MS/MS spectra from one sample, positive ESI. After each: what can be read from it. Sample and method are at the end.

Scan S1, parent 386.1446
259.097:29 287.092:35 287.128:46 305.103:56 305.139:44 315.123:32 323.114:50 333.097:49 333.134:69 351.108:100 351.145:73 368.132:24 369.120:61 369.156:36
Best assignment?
Ion formula C17H24NO9+; adduct and structure open. Elutes at 3.5 min.
Peaks: 369.120 C17H21O9+ (loss of NH3); 351.108 C17H19O8+ (loss of H2O + NH3); 333.097 C17H17O7+ (loss of 2 H2O + NH3); 323.114 C16H19O7+ (loss of CH5NO2); 305.103 C16H17O6+ (loss of CH7NO3); 287.092 C16H15O5+ (loss of CH9NO4); 259.097 C15H15O4+ (loss of C2H9NO5)

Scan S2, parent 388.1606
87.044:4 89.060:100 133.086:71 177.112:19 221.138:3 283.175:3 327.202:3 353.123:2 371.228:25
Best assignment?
Likely formula C17H22O9 ([M+NH4]+, ion C17H26NO9+). Elutes at 3.5 min.
Peaks: 177.112 C8H17O4+; 133.086 C6H13O3+; 89.060 C4H9O2+; 87.044 C4H7O2+

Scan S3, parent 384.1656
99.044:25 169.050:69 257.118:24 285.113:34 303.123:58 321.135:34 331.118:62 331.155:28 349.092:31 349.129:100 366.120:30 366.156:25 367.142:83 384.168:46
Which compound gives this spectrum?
Ion formula C18H26NO8+; adduct and structure open. Elutes at 3.5 min.
Peaks: 384.168 precursor; 366.156 C18H24NO7+ (loss of H2O); 349.129 C18H21O7+ (loss of H2O + NH3); 331.118 C18H19O6+ (loss of 2 H2O + NH3); 321.135 C17H21O6+ (loss of CH5NO2); 303.123 C17H19O5+ (loss of CH7NO3); 285.113 C17H17O4+ (loss of CH9NO4); 257.118 C16H17O3+ (loss of C2H9NO5); 169.050 C8H9O4+; 99.044 C5H7O2+

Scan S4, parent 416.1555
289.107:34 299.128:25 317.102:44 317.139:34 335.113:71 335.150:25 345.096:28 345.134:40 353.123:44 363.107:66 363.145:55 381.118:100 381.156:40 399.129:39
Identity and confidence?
Likely formula C18H22O10 ([M+NH4]+, ion C18H26NO10+). Elutes at 3.5 min.
Peaks: 399.129 C18H23O10+ (loss of NH3); 381.118 C18H21O9+ (loss of H2O + NH3); 363.107 C18H19O8+ (loss of 2 H2O + NH3); 353.123 C17H21O8+ (loss of CH5NO2); 345.096 C18H17O7+ (loss of H9NO3); 335.113 C17H19O7+ (loss of CH7NO3); 317.102 C17H17O6+ (loss of CH9NO4); 289.107 C16H17O5+ (loss of C2H9NO5)

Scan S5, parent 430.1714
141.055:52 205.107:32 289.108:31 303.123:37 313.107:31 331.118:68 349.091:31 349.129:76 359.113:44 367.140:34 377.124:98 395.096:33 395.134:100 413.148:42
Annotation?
Likely formula C19H24O10 ([M+NH4]+, ion C19H28NO10+). Elutes at 3.5 min.
Peaks: 395.134 C19H23O9+ (loss of H2O + NH3); 377.124 C19H21O8+ (loss of 2 H2O + NH3); 367.140 C18H23O8+ (loss of CH5NO2); 359.113 C19H19O7+ (loss of H9NO3); 349.129 C18H21O7+ (loss of CH7NO3); 349.091 C17H17O8+ (loss of C2H11NO2); 331.118 C18H19O6+ (loss of CH9NO4); 313.107 C18H17O5+ (loss of CH11NO5); 303.123 C17H19O5+ (loss of C2H9NO5); 289.108 C16H17O5+ (loss of C3H11NO5); 205.107 C9H17O5+; 141.055 C7H9O3+

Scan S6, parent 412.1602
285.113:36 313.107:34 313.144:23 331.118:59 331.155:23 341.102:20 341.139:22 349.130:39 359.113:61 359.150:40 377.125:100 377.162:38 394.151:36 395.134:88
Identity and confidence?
Ion formula C19H26NO9+; adduct and structure open. Elutes at 3.5 min.
Peaks: 395.134 C19H23O9+ (loss of NH3); 394.151 C19H24NO8+ (loss of H2O); 377.125 C19H21O8+ (loss of H2O + NH3); 359.113 C19H19O7+ (loss of 2 H2O + NH3); 341.102 C19H17O6+ (loss of H9NO3); 331.118 C18H19O6+ (loss of CH7NO3); 313.107 C18H17O5+ (loss of CH9NO4); 285.113 C17H17O4+ (loss of C2H9NO5)

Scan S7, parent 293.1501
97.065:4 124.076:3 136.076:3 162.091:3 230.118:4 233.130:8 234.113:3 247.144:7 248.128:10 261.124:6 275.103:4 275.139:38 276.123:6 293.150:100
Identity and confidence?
Ion formula C15H21N2O4+; adduct and structure open. Elutes at 3.5 min.
Peaks: 293.150 precursor; 276.123 C15H18NO4+ (loss of NH3); 275.139 C15H19N2O3+ (loss of H2O); 261.124 C14H17N2O3+ (loss of CH4O); 248.128 C14H18NO3+ (loss of CH3NO); 247.144 C14H19N2O2+ (loss of CH2O2); 234.113 C13H16NO3+ (loss of C2H5NO); 230.118 C14H16NO2+ (loss of CH5NO2); 162.091 C10H12NO+ (loss of C5H9NO3); 136.076 C8H10NO+ (loss of C7H11NO3); 124.076 C7H10NO+ (loss of C8H11NO3); 97.065 C6H9O+ (loss of C9H12N2O3)

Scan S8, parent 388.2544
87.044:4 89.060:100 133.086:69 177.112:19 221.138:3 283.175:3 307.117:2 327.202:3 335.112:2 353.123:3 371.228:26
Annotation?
C16H34O9, seen as [M+NH4]+; assigned to Octaethylene glycol, OCCOCCOCCOCCOCCOCCOCCOCCO. Likely class: Organooxygen compounds. Elutes at 3.6 min.
Possible structures for C16H34O9 [M+NH4]+ (probability): Octaethylene glycol, OCCOCCOCCOCCOCCOCCOCCOCCO, p=0.90; none of these, p=0.10
Peaks: 371.228 C16H35O9+ (loss of NH3); 177.112 C8H17O4+ (*CCOCCOCCOCCO); 133.086 C6H13O3+ (*CCOCCOCCO); 89.060 C4H9O2+ (*CCOCCO); 87.044 C4H7O2+

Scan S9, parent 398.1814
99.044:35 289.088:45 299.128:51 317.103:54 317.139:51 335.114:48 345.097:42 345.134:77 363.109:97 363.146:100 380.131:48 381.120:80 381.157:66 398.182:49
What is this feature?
Likely formula C19H24O8 ([M+NH4]+, ion C19H28NO8+). Elutes at 3.6 min.
Peaks: 398.182 precursor; 363.146 C19H23O7+ (loss of H2O + NH3); 345.134 C19H21O6+ (loss of 2 H2O + NH3); 335.114 C17H19O7+ (loss of C2H9NO); 317.139 C18H21O5+ (loss of CH7NO3); 317.103 C17H17O6+ (loss of C2H11NO2); 299.128 C18H19O4+ (loss of CH9NO4); 99.044 C5H7O2+

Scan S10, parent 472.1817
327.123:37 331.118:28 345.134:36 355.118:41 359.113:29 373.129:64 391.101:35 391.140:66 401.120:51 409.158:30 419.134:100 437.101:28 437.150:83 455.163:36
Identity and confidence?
Ion formula C21H30NO11+; adduct and structure open. Elutes at 3.6 min.
Peaks: 419.134 C21H23O9+ (loss of 2 H2O + NH3); 409.158 C16H27NO11+•; 391.140 C20H23O8+ (loss of CH7NO3); 391.101 C19H19O9+ (loss of C2H11NO2); 373.129 C20H21O7+ (loss of CH9NO4); 359.113 C19H19O7+ (loss of C2H11NO4); 355.118 C20H19O6+ (loss of CH11NO5); 345.134 C19H21O6+ (loss of C2H9NO5); 331.118 C18H19O6+ (loss of C3H11NO5); 327.123 C19H19O5+ (loss of C2H11NO6)

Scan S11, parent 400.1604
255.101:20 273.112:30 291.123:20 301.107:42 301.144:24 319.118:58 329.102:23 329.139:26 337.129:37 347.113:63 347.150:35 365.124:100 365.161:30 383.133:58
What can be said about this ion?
Likely formula C18H22O9 ([M+NH4]+, ion C18H26NO9+). Elutes at 3.6 min.
Peaks: 383.133 C18H23O9+ (loss of NH3); 365.124 C18H21O8+ (loss of H2O + NH3); 347.113 C18H19O7+ (loss of 2 H2O + NH3); 337.129 C17H21O7+ (loss of CH5NO2); 329.102 C18H17O6+ (loss of H9NO3); 319.118 C17H19O6+ (loss of CH7NO3); 301.107 C17H17O5+ (loss of CH9NO4); 291.123 C16H19O5+ (loss of C2H7NO4); 273.112 C16H17O4+ (loss of C2H9NO5); 255.101 C16H15O3+ (loss of C2H11NO6)

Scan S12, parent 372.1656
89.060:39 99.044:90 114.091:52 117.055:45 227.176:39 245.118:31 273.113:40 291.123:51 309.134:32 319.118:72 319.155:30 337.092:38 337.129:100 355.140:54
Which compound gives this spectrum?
Ion formula C17H26NO8+; adduct and structure open. Elutes at 3.6 min.
Peaks: 355.140 C17H23O8+ (loss of NH3); 337.129 C17H21O7+ (loss of H2O + NH3); 319.118 C17H19O6+ (loss of 2 H2O + NH3); 309.134 C16H21O6+ (loss of CH5NO2); 291.123 C16H19O5+ (loss of CH7NO3); 273.113 C16H17O4+ (loss of CH9NO4); 245.118 C15H17O3+ (loss of C2H9NO5); 117.055 C5H9O3+; 99.044 C5H7O2+; 89.060 C4H9O2+

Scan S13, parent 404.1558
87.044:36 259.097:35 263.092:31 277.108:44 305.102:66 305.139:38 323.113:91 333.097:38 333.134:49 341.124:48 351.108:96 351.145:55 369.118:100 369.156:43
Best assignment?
Likely formula C17H22O10 ([M+NH4]+, ion C17H26NO10+). Elutes at 3.6 min.
Peaks: 369.118 C17H21O9+ (loss of H2O + NH3); 351.108 C17H19O8+ (loss of 2 H2O + NH3); 341.124 C16H21O8+ (loss of CH5NO2); 333.097 C17H17O7+ (loss of H9NO3); 323.113 C16H19O7+ (loss of CH7NO3); 305.102 C16H17O6+ (loss of CH9NO4); 277.108 C15H17O5+ (loss of C2H9NO5); 263.092 C14H15O5+ (loss of C3H11NO5); 259.097 C15H15O4+ (loss of C2H11NO6); 87.044 C4H7O2+

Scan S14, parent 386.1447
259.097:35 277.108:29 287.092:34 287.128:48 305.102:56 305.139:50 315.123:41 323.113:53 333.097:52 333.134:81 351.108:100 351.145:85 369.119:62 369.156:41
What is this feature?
Likely formula C17H20O9 ([M+NH4]+, ion C17H24NO9+). Elutes at 3.6 min.
Peaks: 369.119 C17H21O9+ (loss of NH3); 351.108 C17H19O8+ (loss of H2O + NH3); 333.097 C17H17O7+ (loss of 2 H2O + NH3); 323.113 C16H19O7+ (loss of CH5NO2); 305.102 C16H17O6+ (loss of CH7NO3); 287.092 C16H15O5+ (loss of CH9NO4); 277.108 C15H17O5+ (loss of C2H7NO4); 259.097 C15H15O4+ (loss of C2H9NO5)

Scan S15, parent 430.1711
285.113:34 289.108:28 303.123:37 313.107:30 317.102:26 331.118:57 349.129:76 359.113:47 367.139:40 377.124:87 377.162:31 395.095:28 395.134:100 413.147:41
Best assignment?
Likely formula C19H24O10 ([M+NH4]+, ion C19H28NO10+). Elutes at 3.6 min.
Peaks: 395.134 C19H23O9+ (loss of H2O + NH3); 377.124 C19H21O8+ (loss of 2 H2O + NH3); 367.139 C18H23O8+ (loss of CH5NO2); 359.113 C19H19O7+ (loss of H9NO3); 349.129 C18H21O7+ (loss of CH7NO3); 331.118 C18H19O6+ (loss of CH9NO4); 317.102 C17H17O6+ (loss of C2H11NO4); 313.107 C18H17O5+ (loss of CH11NO5); 303.123 C17H19O5+ (loss of C2H9NO5); 289.108 C16H17O5+ (loss of C3H11NO5); 285.113 C17H17O4+ (loss of C2H11NO6)

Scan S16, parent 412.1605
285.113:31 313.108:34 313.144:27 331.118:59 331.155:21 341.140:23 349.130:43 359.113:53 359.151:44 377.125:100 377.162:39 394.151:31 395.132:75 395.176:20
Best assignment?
Ion formula C19H26NO9+; adduct and structure open. Elutes at 3.6 min.
Peaks: 395.132 C19H23O9+ (loss of NH3); 394.151 C19H24NO8+ (loss of H2O); 377.125 C19H21O8+ (loss of H2O + NH3); 359.113 C19H19O7+ (loss of 2 H2O + NH3); 349.130 C18H21O7+ (loss of CH5NO2); 331.118 C18H19O6+ (loss of CH7NO3); 313.108 C18H17O5+ (loss of CH9NO4); 285.113 C17H17O4+ (loss of C2H9NO5)

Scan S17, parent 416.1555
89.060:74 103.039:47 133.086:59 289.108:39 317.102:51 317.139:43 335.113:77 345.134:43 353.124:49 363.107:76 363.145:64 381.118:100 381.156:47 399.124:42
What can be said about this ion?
Likely formula C18H22O10 ([M+NH4]+, ion C18H26NO10+). Elutes at 3.6 min.
Peaks: 381.118 C18H21O9+ (loss of H2O + NH3); 363.107 C18H19O8+ (loss of 2 H2O + NH3); 353.124 C17H21O8+ (loss of CH5NO2); 335.113 C17H19O7+ (loss of CH7NO3); 317.102 C17H17O6+ (loss of CH9NO4); 289.108 C16H17O5+ (loss of C2H9NO5); 133.086 C6H13O3+; 103.039 C4H7O3+; 89.060 C4H9O2+

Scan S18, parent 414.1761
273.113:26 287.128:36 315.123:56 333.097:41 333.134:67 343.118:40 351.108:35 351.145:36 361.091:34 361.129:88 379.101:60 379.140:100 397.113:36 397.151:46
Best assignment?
Likely formula C19H24O9 ([M+NH4]+, ion C19H28NO9+). Elutes at 3.6 min.
Peaks: 397.151 C19H25O9+ (loss of NH3); 379.140 C19H23O8+ (loss of H2O + NH3); 361.129 C19H21O7+ (loss of 2 H2O + NH3); 351.145 C18H23O7+ (loss of CH5NO2); 351.108 C17H19O8+ (loss of C2H9NO); 343.118 C19H19O6+ (loss of H9NO3); 333.134 C18H21O6+ (loss of CH7NO3); 333.097 C17H17O7+ (loss of C2H11NO2); 315.123 C18H19O5+ (loss of CH9NO4); 287.128 C17H19O4+ (loss of C2H9NO5); 273.113 C16H17O4+ (loss of C3H11NO5)

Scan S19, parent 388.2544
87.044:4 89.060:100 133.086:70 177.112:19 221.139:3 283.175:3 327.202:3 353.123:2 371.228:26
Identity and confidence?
C16H34O9, seen as [M+NH4]+; assigned to Octaethylene glycol, OCCOCCOCCOCCOCCOCCOCCOCCO. Likely class: Organooxygen compounds. Elutes at 3.7 min.
Possible structures for C16H34O9 [M+NH4]+ (probability): Octaethylene glycol, OCCOCCOCCOCCOCCOCCOCCOCCO, p=0.91; none of these, p=0.09
Peaks: 371.228 C16H35O9+ (loss of NH3); 177.112 C8H17O4+ (*CCOCCOCCOCCO); 133.086 C6H13O3+ (*CCOCCOCCO); 89.060 C4H9O2+ (*CCOCCO)

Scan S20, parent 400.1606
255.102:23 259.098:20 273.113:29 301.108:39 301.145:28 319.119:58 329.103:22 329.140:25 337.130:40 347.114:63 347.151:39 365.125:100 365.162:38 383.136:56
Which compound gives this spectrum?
Likely formula C18H22O9 ([M+NH4]+, ion C18H26NO9+). Elutes at 3.7 min.
Peaks: 365.125 C18H21O8+ (loss of H2O + NH3); 347.114 C18H19O7+ (loss of 2 H2O + NH3); 329.103 C18H17O6+ (loss of H9NO3); 319.119 C17H19O6+ (loss of CH7NO3); 301.108 C17H17O5+ (loss of CH9NO4); 273.113 C16H17O4+ (loss of C2H9NO5); 259.098 C15H15O4+ (loss of C3H11NO5); 255.102 C16H15O3+ (loss of C2H11NO6)

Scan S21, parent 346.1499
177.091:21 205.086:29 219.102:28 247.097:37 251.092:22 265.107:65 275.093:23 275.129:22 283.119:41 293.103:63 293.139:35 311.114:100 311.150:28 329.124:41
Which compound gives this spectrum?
Likely formula C15H20O8 ([M+NH4]+, ion C15H24NO8+). Elutes at 3.7 min.
Peaks: 329.124 C15H21O8+ (loss of NH3); 311.114 C15H19O7+ (loss of H2O + NH3); 293.103 C15H17O6+ (loss of 2 H2O + NH3); 283.119 C14H19O6+ (loss of CH5NO2); 275.093 C15H15O5+ (loss of H9NO3); 265.107 C14H17O5+ (loss of CH7NO3); 251.092 C13H15O5+ (loss of C2H9NO3); 247.097 C14H15O4+ (loss of CH9NO4); 219.102 C13H15O3+ (loss of C2H9NO5); 205.086 C12H13O3+ (loss of C3H11NO5); 177.091 C11H13O2+ (loss of C4H11NO6)

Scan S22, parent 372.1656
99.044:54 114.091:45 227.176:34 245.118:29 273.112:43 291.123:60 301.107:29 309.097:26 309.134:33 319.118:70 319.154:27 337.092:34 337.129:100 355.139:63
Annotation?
Ion formula C17H26NO8+; adduct and structure open. Elutes at 3.7 min.
Peaks: 355.139 C17H23O8+ (loss of NH3); 337.129 C17H21O7+ (loss of H2O + NH3); 319.118 C17H19O6+ (loss of 2 H2O + NH3); 309.134 C16H21O6+ (loss of CH5NO2); 309.097 C15H17O7+ (loss of C2H9NO); 301.107 C17H17O5+ (loss of H9NO3); 291.123 C16H19O5+ (loss of CH7NO3); 273.112 C16H17O4+ (loss of CH9NO4); 245.118 C15H17O3+ (loss of C2H9NO5); 99.044 C5H7O2+

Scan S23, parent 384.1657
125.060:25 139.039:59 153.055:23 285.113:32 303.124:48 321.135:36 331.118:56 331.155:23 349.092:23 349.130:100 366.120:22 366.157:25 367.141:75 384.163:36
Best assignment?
Likely formula C18H22O8 ([M+NH4]+, ion C18H26NO8+). Elutes at 3.7 min.
Peaks: 384.163 precursor; 349.130 C18H21O7+ (loss of H2O + NH3); 331.118 C18H19O6+ (loss of 2 H2O + NH3); 321.135 C17H21O6+ (loss of CH5NO2); 303.124 C17H19O5+ (loss of CH7NO3); 285.113 C17H17O4+ (loss of CH9NO4); 153.055 C8H9O3+; 139.039 C7H7O3+; 125.060 C7H9O2+

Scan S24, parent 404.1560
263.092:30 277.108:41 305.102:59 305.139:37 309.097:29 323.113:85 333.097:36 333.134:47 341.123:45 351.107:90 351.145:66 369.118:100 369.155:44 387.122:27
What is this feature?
Likely formula C17H22O10 ([M+NH4]+, ion C17H26NO10+). Elutes at 3.7 min.
Peaks: 369.118 C17H21O9+ (loss of H2O + NH3); 351.107 C17H19O8+ (loss of 2 H2O + NH3); 341.123 C16H21O8+ (loss of CH5NO2); 333.097 C17H17O7+ (loss of H9NO3); 323.113 C16H19O7+ (loss of CH7NO3); 309.097 C15H17O7+ (loss of C2H9NO3); 305.102 C16H17O6+ (loss of CH9NO4); 277.108 C15H17O5+ (loss of C2H9NO5); 263.092 C14H15O5+ (loss of C3H11NO5)

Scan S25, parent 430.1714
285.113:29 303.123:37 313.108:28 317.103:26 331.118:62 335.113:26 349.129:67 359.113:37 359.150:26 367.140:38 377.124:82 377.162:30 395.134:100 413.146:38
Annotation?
Likely formula C19H24O10 ([M+NH4]+, ion C19H28NO10+). Elutes at 3.7 min.
Peaks: 413.146 C19H25O10+ (loss of NH3); 395.134 C19H23O9+ (loss of H2O + NH3); 377.124 C19H21O8+ (loss of 2 H2O + NH3); 367.140 C18H23O8+ (loss of CH5NO2); 359.113 C19H19O7+ (loss of H9NO3); 349.129 C18H21O7+ (loss of CH7NO3); 335.113 C17H19O7+ (loss of C2H9NO3); 331.118 C18H19O6+ (loss of CH9NO4); 317.103 C17H17O6+ (loss of C2H11NO4); 313.108 C18H17O5+ (loss of CH11NO5); 303.123 C17H19O5+ (loss of C2H9NO5); 285.113 C17H17O4+ (loss of C2H11NO6)

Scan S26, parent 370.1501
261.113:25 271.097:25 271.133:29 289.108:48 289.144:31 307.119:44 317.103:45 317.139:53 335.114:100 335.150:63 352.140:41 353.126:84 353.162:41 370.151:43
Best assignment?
Ion formula C17H24NO8+; adduct and structure open. Elutes at 3.7 min.
Peaks: 370.151 precursor; 352.140 C17H22NO7+ (loss of H2O); 335.114 C17H19O7+ (loss of H2O + NH3); 317.103 C17H17O6+ (loss of 2 H2O + NH3); 307.119 C16H19O6+ (loss of CH5NO2); 289.108 C16H17O5+ (loss of CH7NO3); 271.097 C16H15O4+ (loss of CH9NO4); 261.113 C15H17O4+ (loss of C2H7NO4)

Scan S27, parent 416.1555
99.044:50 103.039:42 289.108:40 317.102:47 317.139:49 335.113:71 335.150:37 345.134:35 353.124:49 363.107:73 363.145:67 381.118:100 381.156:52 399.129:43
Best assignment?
Likely formula C18H22O10 ([M+NH4]+, ion C18H26NO10+). Elutes at 3.7 min.
Peaks: 399.129 C18H23O10+ (loss of NH3); 381.118 C18H21O9+ (loss of H2O + NH3); 363.107 C18H19O8+ (loss of 2 H2O + NH3); 353.124 C17H21O8+ (loss of CH5NO2); 335.113 C17H19O7+ (loss of CH7NO3); 317.102 C17H17O6+ (loss of CH9NO4); 289.108 C16H17O5+ (loss of C2H9NO5); 103.039 C4H7O3+; 99.044 C5H7O2+

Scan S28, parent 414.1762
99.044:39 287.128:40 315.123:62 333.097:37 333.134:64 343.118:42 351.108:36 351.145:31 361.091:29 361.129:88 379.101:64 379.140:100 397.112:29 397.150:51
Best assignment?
Likely formula C19H24O9 ([M+NH4]+, ion C19H28NO9+). Elutes at 3.7 min.
Peaks: 397.150 C19H25O9+ (loss of NH3); 379.140 C19H23O8+ (loss of H2O + NH3); 361.129 C19H21O7+ (loss of 2 H2O + NH3); 351.145 C18H23O7+ (loss of CH5NO2); 351.108 C17H19O8+ (loss of C2H9NO); 343.118 C19H19O6+ (loss of H9NO3); 333.134 C18H21O6+ (loss of CH7NO3); 333.097 C17H17O7+ (loss of C2H11NO2); 315.123 C18H19O5+ (loss of CH9NO4); 287.128 C17H19O4+ (loss of C2H9NO5); 99.044 C5H7O2+

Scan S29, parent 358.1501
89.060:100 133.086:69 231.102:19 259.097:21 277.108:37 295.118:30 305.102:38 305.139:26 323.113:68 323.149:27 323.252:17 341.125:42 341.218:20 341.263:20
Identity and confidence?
Ion formula C16H24NO8+; adduct and structure open. Elutes at 3.7 min.
Peaks: 341.125 C16H21O8+ (loss of NH3); 323.113 C16H19O7+ (loss of H2O + NH3); 305.102 C16H17O6+ (loss of 2 H2O + NH3); 295.118 C15H19O6+ (loss of CH5NO2); 277.108 C15H17O5+ (loss of CH7NO3); 259.097 C15H15O4+ (loss of CH9NO4); 231.102 C14H15O3+ (loss of C2H9NO5); 133.086 C6H13O3+; 89.060 C4H9O2+

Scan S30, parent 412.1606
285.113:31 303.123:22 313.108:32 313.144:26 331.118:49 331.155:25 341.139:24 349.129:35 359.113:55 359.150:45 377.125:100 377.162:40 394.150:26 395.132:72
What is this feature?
Ion formula C19H26NO9+; adduct and structure open. Elutes at 3.8 min.
Peaks: 394.150 C19H24NO8+ (loss of H2O); 377.125 C19H21O8+ (loss of H2O + NH3); 359.113 C19H19O7+ (loss of 2 H2O + NH3); 349.129 C18H21O7+ (loss of CH5NO2); 331.118 C18H19O6+ (loss of CH7NO3); 313.108 C18H17O5+ (loss of CH9NO4); 303.123 C17H19O5+ (loss of C2H7NO4); 285.113 C17H17O4+ (loss of C2H9NO5)

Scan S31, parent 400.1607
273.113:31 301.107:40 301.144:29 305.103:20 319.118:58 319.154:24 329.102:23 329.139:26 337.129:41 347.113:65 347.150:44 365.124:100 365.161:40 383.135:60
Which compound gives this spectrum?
Likely formula C18H22O9 ([M+NH4]+, ion C18H26NO9+). Elutes at 3.8 min.
Peaks: 383.135 C18H23O9+ (loss of NH3); 365.124 C18H21O8+ (loss of H2O + NH3); 347.113 C18H19O7+ (loss of 2 H2O + NH3); 337.129 C17H21O7+ (loss of CH5NO2); 329.102 C18H17O6+ (loss of H9NO3); 319.118 C17H19O6+ (loss of CH7NO3); 305.103 C16H17O6+ (loss of C2H9NO3); 301.107 C17H17O5+ (loss of CH9NO4); 273.113 C16H17O4+ (loss of C2H9NO5)

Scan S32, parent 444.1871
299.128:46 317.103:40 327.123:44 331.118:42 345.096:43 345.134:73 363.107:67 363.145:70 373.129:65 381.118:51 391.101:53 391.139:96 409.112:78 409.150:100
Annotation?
Likely formula C20H26O10 ([M+NH4]+, ion C20H30NO10+). Elutes at 3.8 min.
Peaks: 409.150 C20H25O9+ (loss of H2O + NH3); 391.139 C20H23O8+ (loss of 2 H2O + NH3); 381.118 C18H21O9+ (loss of C2H9NO); 373.129 C20H21O7+ (loss of H9NO3); 363.145 C19H23O7+ (loss of CH7NO3); 363.107 C18H19O8+ (loss of C2H11NO2); 345.134 C19H21O6+ (loss of CH9NO4); 345.096 C18H17O7+ (loss of C2H13NO3); 331.118 C18H19O6+ (loss of C2H11NO4); 327.123 C19H19O5+ (loss of CH11NO5); 317.103 C17H17O6+ (loss of C3H13NO4); 299.128 C18H19O4+ (loss of C2H11NO6)

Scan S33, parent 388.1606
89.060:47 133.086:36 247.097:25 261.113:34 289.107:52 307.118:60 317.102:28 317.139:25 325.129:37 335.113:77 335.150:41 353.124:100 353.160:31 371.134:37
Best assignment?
Likely formula C17H22O9 ([M+NH4]+, ion C17H26NO9+). Likely class: Prenol lipids. Elutes at 3.8 min.
Peaks: 371.134 C17H23O9+ (loss of NH3); 353.124 C17H21O8+ (loss of H2O + NH3); 335.113 C17H19O7+ (loss of 2 H2O + NH3); 325.129 C16H21O7+ (loss of CH5NO2); 317.102 C17H17O6+ (loss of H9NO3); 307.118 C16H19O6+ (loss of CH7NO3); 289.107 C16H17O5+ (loss of CH9NO4); 261.113 C15H17O4+ (loss of C2H9NO5); 247.097 C14H15O4+ (loss of C3H11NO5); 133.086 C6H13O3+; 89.060 C4H9O2+

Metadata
Source given for the study: environmental samples
Instrument: Q Exactive
Study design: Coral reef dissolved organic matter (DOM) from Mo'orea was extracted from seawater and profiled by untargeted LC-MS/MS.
Method: Q Exactive LC-MS/MS, PPL extract
Setting: coral reef, Mo'orea
Material: seawater DOM (PPL extract)
Project: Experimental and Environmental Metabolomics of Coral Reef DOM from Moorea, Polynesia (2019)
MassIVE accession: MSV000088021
